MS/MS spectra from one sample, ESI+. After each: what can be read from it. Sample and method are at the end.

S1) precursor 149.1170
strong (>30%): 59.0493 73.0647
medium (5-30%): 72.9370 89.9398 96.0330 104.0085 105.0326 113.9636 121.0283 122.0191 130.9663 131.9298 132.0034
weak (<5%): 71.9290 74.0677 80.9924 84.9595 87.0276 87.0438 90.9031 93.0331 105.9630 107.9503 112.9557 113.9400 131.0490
C7H17O3+; most likely C7H16O3 as [M+H]+. No structure assigned. Likely class: Organooxygen compounds. Confidence 0.97. RT = 0.4 min.
Assigned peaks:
59.0493 C3H7O+ (loss of C4H10O2)
73.0647 C4H9O+ (loss of C3H8O2)

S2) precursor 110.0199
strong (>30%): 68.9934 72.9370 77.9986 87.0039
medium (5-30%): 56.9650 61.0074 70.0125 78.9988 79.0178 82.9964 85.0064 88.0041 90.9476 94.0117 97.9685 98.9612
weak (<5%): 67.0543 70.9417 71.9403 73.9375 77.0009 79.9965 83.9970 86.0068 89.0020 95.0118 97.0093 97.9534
No confident match or formula. RT = 0.5 min

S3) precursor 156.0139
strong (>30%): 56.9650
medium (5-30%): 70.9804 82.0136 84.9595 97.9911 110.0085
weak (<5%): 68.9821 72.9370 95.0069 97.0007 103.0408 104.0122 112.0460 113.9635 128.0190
No annotation. RT = 1.0 min

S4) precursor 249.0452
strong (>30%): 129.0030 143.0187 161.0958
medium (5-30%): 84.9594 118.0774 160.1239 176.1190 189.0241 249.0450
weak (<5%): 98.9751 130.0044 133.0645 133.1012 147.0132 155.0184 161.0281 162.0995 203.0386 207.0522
Not annotated. RT = 1.2 min

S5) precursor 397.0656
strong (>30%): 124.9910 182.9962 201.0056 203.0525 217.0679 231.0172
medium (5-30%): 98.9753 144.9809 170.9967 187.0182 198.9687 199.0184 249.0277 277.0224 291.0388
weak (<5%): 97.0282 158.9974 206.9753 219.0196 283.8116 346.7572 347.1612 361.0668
No confident match or formula. RT = 1.3 min

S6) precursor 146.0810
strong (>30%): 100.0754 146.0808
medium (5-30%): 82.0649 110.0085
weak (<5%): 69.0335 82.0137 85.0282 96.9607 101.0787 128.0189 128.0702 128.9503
C6H12NO3+; most likely C6H11NO3 as [M+H]+. No structure assigned. Likely class: Carboxylic acids and derivatives. Confidence 0.96. RT = 1.4 min.
Structure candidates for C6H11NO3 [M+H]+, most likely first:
CN1CC(O)CC1C(=O)O, p=27%
O=C(O)C1CCC(O)CN1, p=9%
other, p=64%
Assigned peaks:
82.0649 C5H8N+ (loss of CH2O2 + H2O)
85.0282 C4H5O2+ (loss of C2H7NO)
100.0754 C5H10NO+ (loss of CH2O2)
128.0702 C6H10NO2+ (loss of H2O)
146.0808 C6H12NO3+ precursor

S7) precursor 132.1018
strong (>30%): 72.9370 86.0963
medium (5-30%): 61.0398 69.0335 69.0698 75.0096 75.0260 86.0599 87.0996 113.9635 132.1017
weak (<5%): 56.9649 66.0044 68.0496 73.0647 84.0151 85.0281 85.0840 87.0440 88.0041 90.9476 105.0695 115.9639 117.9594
C6H14NO2+; most likely C6H13NO2 as [M+H]+. No structure assigned. Likely class: Carboxylic acids and derivatives. Confidence 0.96. RT = 1.4 min.
Structure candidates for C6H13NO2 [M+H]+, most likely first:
Leucine, CC(C)CC(N)C(=O)O, p=24%
Isoleucine, CCC(C)C(N)C(=O)O, p=11%
Norleucine, CCCCC(N)C(=O)O, p=3%
other, p=62%
Assigned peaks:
69.0335 C4H5O+ (loss of C2H9NO)
69.0698 C5H9+ (loss of CH5NO2)
73.0647 C4H9O+ (loss of C2H5NO)
86.0599 C4H8NO+ (loss of C2H6O)
86.0963 C5H12N+ (loss of CH2O2)
132.1017 C6H14NO2+ precursor

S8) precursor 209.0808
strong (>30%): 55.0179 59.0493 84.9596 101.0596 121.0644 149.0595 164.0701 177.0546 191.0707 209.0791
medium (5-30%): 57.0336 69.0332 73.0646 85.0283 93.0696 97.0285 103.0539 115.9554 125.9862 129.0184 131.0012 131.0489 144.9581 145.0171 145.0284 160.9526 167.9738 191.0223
The ion is C11H13O4+. Confidence 1.00. RT = 1.4 min.
Structure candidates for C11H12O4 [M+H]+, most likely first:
Sinapaldehyde, COc1cc(C=CC=O)cc(OC)c1O, p=19%
Methyl ferulate, COC(=O)C=Cc1ccc(O)c(OC)c1, p=6%
other, p=75%
Assigned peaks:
55.0179 C3H3O+
57.0336 C3H5O+
59.0493 C3H7O+
69.0332 C4H5O+
73.0646 C4H9O+
85.0283 C4H5O2+
93.0696 C7H9+
97.0285 C5H5O2+
101.0596 C5H9O2+
103.0539 C8H7+
121.0644 C8H9O+ (loss of C3H4O3)
129.0184 C5H5O4+ (loss of C6H8)
131.0489 C9H7O+ (loss of C2H6O3)
145.0284 C9H5O2+ (loss of C2H8O2)
149.0595 C9H9O2+ (loss of C2H4O2)
177.0546 C10H9O3+ (loss of CH4O)
191.0707 C11H11O3+ (loss of H2O)
209.0791 C11H13O4+ precursor

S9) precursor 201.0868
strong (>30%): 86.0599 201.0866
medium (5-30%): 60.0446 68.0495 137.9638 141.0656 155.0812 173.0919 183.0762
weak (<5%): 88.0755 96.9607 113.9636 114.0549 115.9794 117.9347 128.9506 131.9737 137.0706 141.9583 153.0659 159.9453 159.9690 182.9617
C8H13N2O4+; most likely C8H12N2O4 as [M+H]+. No structure assigned. Likely class: Carboxylic acids and derivatives. Confidence 0.93. RT = 1.5 min.
Structure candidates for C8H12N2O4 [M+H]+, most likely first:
O=C1C(CO)N=C(O)C2CC(O)CN12, p=47%
O=C1NC(CO)C(=O)N2CCOCC12, p=5%
O=C1NC(CO)C(=O)N2CCC(O)C12 (in silico), p=4%
other, p=44%
Assigned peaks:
60.0446 C2H6NO+
68.0495 C4H6N+
86.0599 C4H8NO+
137.0706 C7H9N2O+ (loss of CH2O2 + H2O)
141.0656 C6H9N2O2+ (loss of C2H4O2)
153.0659 C7H9N2O2+ (loss of CH4O2)
155.0812 C7H11N2O2+ (loss of CH2O2)
173.0919 C7H13N2O3+ (loss of CO)
183.0762 C8H11N2O3+ (loss of H2O)
201.0866 C8H13N2O4+ precursor

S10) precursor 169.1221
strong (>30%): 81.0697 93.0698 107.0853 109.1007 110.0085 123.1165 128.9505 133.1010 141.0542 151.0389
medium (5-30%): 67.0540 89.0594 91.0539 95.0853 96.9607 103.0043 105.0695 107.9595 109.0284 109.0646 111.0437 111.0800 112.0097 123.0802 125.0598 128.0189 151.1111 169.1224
C10H17O2+; most likely C10H16O2 as [M+H]+. No structure assigned. Confidence 0.90. RT = 1.5 min.
Assigned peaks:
67.0540 C5H7+
81.0697 C6H9+ (loss of C4H8O2)
91.0539 C7H7+ (loss of C3H10O2)
93.0698 C7H9+ (loss of C3H8O2)
95.0853 C7H11+ (loss of C3H6O2)
105.0695 C8H9+ (loss of C2H8O2)
107.0853 C8H11+ (loss of C2H6O2)
109.0646 C7H9O+ (loss of C3H8O)
109.1007 C8H13+ (loss of C2H4O2)
111.0437 C6H7O2+ (loss of C4H10)
111.0800 C7H11O+ (loss of C3H6O)
123.0802 C8H11O+ (loss of C2H6O)
123.1165 C9H15+ (loss of CH2O2)
125.0598 C7H9O2+ (loss of C3H8)
133.1010 C10H13+ (loss of 2 H2O)
151.1111 C10H15O+ (loss of H2O)
169.1224 C10H17O2+ precursor

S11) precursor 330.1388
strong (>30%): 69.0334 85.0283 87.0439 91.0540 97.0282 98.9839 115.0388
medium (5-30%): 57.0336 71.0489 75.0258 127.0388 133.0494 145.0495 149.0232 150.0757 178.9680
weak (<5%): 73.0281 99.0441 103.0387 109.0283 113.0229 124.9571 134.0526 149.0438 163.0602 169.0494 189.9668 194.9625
Best ion formula, uncertain: C11H24NO10+. Confidence 0.77. RT = 1.5 min.
Structure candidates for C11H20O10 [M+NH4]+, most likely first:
Vicianose, OC1COC(OCC2OC(O)C(O)C(O)C2O)C(O)C1O, p=12%
beta-Gal-(1->3)-Ara, OCC1OC(OC2C(O)COC(O)C2O)C(O)C(O)C1O, p=6%
2-O-b-Galactopyranosyl-xylose, OCC1OC(OC2C(O)OCC(O)C2O)C(O)C(O)C1O, p=5%
sambubiose, OCC1OC(O)C(OC2OCC(O)C(O)C2O)C(O)C1O, p=5%
Galactose-beta-1,4-xylose, OCC1OC(OC2COC(O)C(O)C2O)C(O)C(O)C1O, p=4%
other, p=68%
Assigned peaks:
57.0336 C3H5O+
69.0334 C4H5O+
71.0489 C4H7O+
85.0283 C4H5O2+
87.0439 C4H7O2+
91.0540 C7H7+
97.0282 C5H5O2+
103.0387 C4H7O3+
115.0388 C5H7O3+
127.0388 C6H7O3+
133.0494 C5H9O4+
145.0495 C6H9O4+
149.0232 C8H5O3+
150.0757 C5H12NO4+

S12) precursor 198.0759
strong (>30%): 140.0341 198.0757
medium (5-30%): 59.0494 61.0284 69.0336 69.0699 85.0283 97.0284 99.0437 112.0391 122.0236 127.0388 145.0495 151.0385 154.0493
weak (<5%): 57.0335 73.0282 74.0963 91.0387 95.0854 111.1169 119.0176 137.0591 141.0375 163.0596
Formula C9H11NO4 ([M+H]+), rings plus double bonds: 5. No structure assigned. RT = 1.5 min.
Assigned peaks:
59.0494 C3H7O+
61.0284 C2H5O2+
69.0336 C4H5O+
69.0699 C5H9+
85.0283 C4H5O2+
91.0387 C3H7O3+
97.0284 C5H5O2+
99.0437 C5H7O2+ (loss of C4H5NO2)
112.0391 C5H6NO2+ (loss of C4H6O2)
122.0236 C6H4NO2+ (loss of C3H8O2)
127.0388 C6H7O3+ (loss of C3H5NO)
137.0591 C8H9O2+ (loss of CH3NO2)
140.0341 C6H6NO3+ (loss of C3H6O)
145.0495 C6H9O4+ (loss of C3H3N)
151.0385 C8H7O3+ (loss of CH5NO)
154.0493 C7H8NO3+ (loss of C2H4O)
198.0757 C9H12NO4+ precursor

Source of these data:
Listed for the study as a whole: Aspergillaceae sp., Meruliaceae sp.
MS platform: Q Exactive Plus
This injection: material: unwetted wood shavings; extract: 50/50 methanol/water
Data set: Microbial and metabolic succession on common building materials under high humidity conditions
Tags: metabolomics, built environment, wood
Repository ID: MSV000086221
